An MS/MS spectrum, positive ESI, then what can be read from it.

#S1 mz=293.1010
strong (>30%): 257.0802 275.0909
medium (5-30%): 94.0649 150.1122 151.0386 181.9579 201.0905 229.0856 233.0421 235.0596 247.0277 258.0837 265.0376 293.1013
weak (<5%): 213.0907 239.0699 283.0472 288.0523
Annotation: Fragment formulas: 275.0909 C15H15O5+, 257.0802 C15H13O4+, 239.0699 C15H11O3+, 229.0856 C14H13O3+, 213.0907 C14H13O2+, 201.0905 C13H13O2+. Level 3: C15H16O6 | [M+H]+ | Altenuene or isomer | C1(=O)OC2(C)CC(O)C(O)C=C2c2cc(OC)cc(O)c21. RT = 2.9 min

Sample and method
Species: Alternaria
Mass spectrometer: Q Exactive
Run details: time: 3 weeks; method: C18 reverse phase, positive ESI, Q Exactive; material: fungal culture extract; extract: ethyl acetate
Project: Chemical and Genetic Fungal Diversity
